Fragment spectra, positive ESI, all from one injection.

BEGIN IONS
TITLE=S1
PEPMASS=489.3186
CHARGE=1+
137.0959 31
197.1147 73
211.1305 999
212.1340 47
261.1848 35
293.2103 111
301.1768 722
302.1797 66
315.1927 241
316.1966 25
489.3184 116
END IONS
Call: No confident match or formula. Eluted at 326 s.

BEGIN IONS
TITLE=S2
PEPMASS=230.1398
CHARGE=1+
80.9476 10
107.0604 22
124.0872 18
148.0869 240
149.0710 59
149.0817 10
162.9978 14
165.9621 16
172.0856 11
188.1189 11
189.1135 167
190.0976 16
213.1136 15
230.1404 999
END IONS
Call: Composition C12H16N5+; not identified further. (p = 1.00). Eluted at 330 s.
Peaks: m/z 107.0604 C6H7N2+ | m/z 124.0872 C6H10N3+ | m/z 148.0869 C8H10N3+ (C4H6N2 lost) | m/z 149.0817 C7H9N4+ (C5H7N lost) | m/z 188.1189 C11H14N3+ (CH2N2 lost) | m/z 189.1135 C10H13N4+ (C2H3N lost) | m/z 213.1136 C12H13N4+ (NH3 lost) | m/z 230.1404 C12H16N5+ (precursor)

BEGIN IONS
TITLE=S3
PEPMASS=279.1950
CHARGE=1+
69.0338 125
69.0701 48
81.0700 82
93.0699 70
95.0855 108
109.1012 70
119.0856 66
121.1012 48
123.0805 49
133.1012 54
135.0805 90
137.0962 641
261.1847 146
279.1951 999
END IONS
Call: Composition C17H27O3+; not identified further. (p = 0.99). Eluted at 330 s.
Peaks: m/z 69.0338 C4H5O+ | m/z 69.0701 C5H9+ | m/z 81.0700 C6H9+ | m/z 93.0699 C7H9+ | m/z 95.0855 C7H11+ | m/z 109.1012 C8H13+ | m/z 119.0856 C9H11+ | m/z 121.1012 C9H13+ | m/z 123.0805 C8H11O+ | m/z 133.1012 C10H13+ | m/z 135.0805 C9H11O+ | m/z 137.0962 C9H13O+ | m/z 261.1847 C17H25O2+ (H2O lost) | m/z 279.1951 C17H27O3+ (precursor)

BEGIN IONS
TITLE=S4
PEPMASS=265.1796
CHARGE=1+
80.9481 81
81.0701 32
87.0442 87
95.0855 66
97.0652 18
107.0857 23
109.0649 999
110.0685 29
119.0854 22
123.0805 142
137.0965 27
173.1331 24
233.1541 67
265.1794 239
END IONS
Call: Level 3: related to the [M+H]+ ion of 5'-Carboxy-alpha-chromanol, Cc1c(C)c2c(c(C)c1O)CCC(C)(CCCC(C)C(=O)O)O2, with -C3H4O (-56.0262 Da). 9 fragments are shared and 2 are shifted. So [M+H]+ of C16H24O3. The scaffold is a hypothesis. Eluted at 331 s.
Peaks: m/z 81.0701 C6H9+ | m/z 95.0855 C7H11+ | m/z 97.0652 C6H9O+ | m/z 107.0857 C8H11+ | m/z 109.0649 C7H9O+ | m/z 119.0854 C9H11+ | m/z 123.0805 C8H11O+ | m/z 137.0965 C9H13O+ | m/z 173.1331 C13H17+ (C3H8O3 lost) | m/z 265.1794 C16H25O3+ (precursor)

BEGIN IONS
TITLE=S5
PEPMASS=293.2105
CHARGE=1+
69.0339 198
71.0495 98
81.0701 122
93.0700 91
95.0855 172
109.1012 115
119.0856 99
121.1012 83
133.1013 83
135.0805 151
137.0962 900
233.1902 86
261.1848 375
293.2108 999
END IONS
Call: Composition C18H29O3+; not identified further. (p = 1.00). Eluted at 332 s.
Peaks: m/z 69.0339 C4H5O+ | m/z 71.0495 C4H7O+ | m/z 81.0701 C6H9+ | m/z 93.0700 C7H9+ | m/z 95.0855 C7H11+ | m/z 109.1012 C8H13+ | m/z 119.0856 C9H11+ | m/z 121.1012 C9H13+ | m/z 133.1013 C10H13+ | m/z 135.0805 C9H11O+ | m/z 137.0962 C9H13O+ | m/z 233.1902 C16H25O+ (C2H4O2 lost) | m/z 261.1848 C17H25O2+ (CH4O lost) | m/z 293.2108 C18H29O3+ (precursor)

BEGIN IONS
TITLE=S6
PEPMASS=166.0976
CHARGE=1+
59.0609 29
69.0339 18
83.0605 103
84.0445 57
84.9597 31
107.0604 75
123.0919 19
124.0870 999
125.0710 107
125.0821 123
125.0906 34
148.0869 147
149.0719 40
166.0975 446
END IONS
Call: Composition C8H12N3O+; not identified further. (p = 0.99). Eluted at 334 s.
Peaks: m/z 83.0605 C4H7N2+ (C4H5NO lost) | m/z 84.0445 C4H6NO+ (C4H6N2 lost) | m/z 107.0604 C6H7N2+ (C2H5NO lost) | m/z 124.0870 C6H10N3+ (C2H2O lost) | m/z 125.0710 C6H9N2O+ (C2H3N lost) | m/z 148.0869 C8H10N3+ (H2O lost) | m/z 166.0975 C8H12N3O+ (precursor)

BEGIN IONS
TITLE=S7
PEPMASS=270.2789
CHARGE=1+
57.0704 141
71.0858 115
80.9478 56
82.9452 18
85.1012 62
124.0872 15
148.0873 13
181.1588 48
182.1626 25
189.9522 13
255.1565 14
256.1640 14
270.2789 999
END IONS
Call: Composition C17H36NO+; not identified further. (p = 0.99). Eluted at 339 s.
Peaks: m/z 57.0704 C4H9+ | m/z 71.0858 C5H11+ | m/z 85.1012 C6H13+ | m/z 270.2789 C17H36NO+ (precursor)

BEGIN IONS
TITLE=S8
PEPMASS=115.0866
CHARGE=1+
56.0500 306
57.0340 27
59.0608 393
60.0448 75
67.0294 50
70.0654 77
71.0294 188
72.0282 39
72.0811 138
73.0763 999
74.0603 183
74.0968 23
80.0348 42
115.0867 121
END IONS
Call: Ion C5H11N2O+, likely [M+H]+ of C5H10N2O; structure open. (p = 0.90). Eluted at 340 s.
Candidates for C5H10N2O [M+H]+, with the chance of each: N-(1-aminopropylidene)acetamide, CCC(N)=NC(C)=O: 0.06 | N-ethanimidoyl-N-methylacetamide, CC(=N)N(C)C(C)=O: 0.05 | not listed: 0.89
Peaks: m/z 56.0500 C3H6N+ (C2H5NO lost) | m/z 59.0608 C2H7N2+ (C3H4O lost) | m/z 60.0448 C2H6NO+ (C3H5N lost) | m/z 67.0294 C3H3N2+ (C2H8O lost) | m/z 70.0654 C4H8N+ (CH3NO lost) | m/z 72.0811 C4H10N+ (HNCO lost) | m/z 73.0763 C3H9N2+ (C2H2O lost) | m/z 74.0603 C3H8NO+ (C2H3N lost) | m/z 115.0867 C5H11N2O+ (precursor)

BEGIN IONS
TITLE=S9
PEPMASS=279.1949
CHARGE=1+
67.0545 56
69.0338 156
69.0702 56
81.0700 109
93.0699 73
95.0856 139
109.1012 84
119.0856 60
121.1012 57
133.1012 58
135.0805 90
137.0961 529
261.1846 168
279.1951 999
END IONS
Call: Composition C17H27O3+; not identified further. (p = 0.99). Eluted at 342 s.
Peaks: m/z 67.0545 C5H7+ | m/z 69.0338 C4H5O+ | m/z 69.0702 C5H9+ | m/z 81.0700 C6H9+ | m/z 93.0699 C7H9+ | m/z 95.0856 C7H11+ | m/z 109.1012 C8H13+ | m/z 119.0856 C9H11+ | m/z 121.1012 C9H13+ | m/z 133.1012 C10H13+ | m/z 135.0805 C9H11O+ | m/z 137.0961 C9H13O+ | m/z 261.1846 C17H25O2+ (H2O lost) | m/z 279.1951 C17H27O3+ (precursor)

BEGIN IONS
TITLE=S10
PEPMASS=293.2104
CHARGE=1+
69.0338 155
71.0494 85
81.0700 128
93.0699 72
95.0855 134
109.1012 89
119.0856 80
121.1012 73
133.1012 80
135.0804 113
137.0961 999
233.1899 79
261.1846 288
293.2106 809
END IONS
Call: Composition C18H29O3+; not identified further. (p = 1.00). Eluted at 343 s.
Peaks: m/z 69.0338 C4H5O+ | m/z 71.0494 C4H7O+ | m/z 81.0700 C6H9+ | m/z 93.0699 C7H9+ | m/z 95.0855 C7H11+ | m/z 109.1012 C8H13+ | m/z 119.0856 C9H11+ | m/z 121.1012 C9H13+ | m/z 133.1012 C10H13+ | m/z 135.0804 C9H11O+ | m/z 137.0961 C9H13O+ | m/z 233.1899 C16H25O+ (C2H4O2 lost) | m/z 261.1846 C17H25O2+ (CH4O lost) | m/z 293.2106 C18H29O3+ (precursor)

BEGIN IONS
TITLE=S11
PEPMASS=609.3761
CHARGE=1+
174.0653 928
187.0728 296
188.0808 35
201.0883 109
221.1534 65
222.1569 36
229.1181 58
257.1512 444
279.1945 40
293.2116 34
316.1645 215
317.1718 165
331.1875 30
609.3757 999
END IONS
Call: No confident match or formula. Eluted at 344 s.

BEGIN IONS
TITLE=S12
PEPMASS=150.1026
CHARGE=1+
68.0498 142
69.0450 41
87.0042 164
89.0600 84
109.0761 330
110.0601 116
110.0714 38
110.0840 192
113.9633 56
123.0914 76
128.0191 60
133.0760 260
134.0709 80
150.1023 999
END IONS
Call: Composition C8H12N3+; not identified further. (p = 1.00). Eluted at 345 s.
Peaks: m/z 68.0498 C4H6N+ (C4H6N2 lost) | m/z 69.0450 C3H5N2+ (C5H7N lost) | m/z 109.0761 C6H9N2+ (C2H3N lost) | m/z 110.0714 C5H8N3+ (C3H4 lost) | m/z 123.0914 C7H11N2+ (HCN lost) | m/z 133.0760 C8H9N2+ (NH3 lost) | m/z 134.0709 C7H8N3+ (CH4 lost) | m/z 150.1023 C8H12N3+ (precursor)

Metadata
Source given for the study: environmental samples
Instrument: Q Exactive
Preparation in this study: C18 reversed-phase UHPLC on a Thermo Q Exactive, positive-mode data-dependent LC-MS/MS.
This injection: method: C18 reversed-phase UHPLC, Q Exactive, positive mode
Study: EMP 500 Metabolomics
Repository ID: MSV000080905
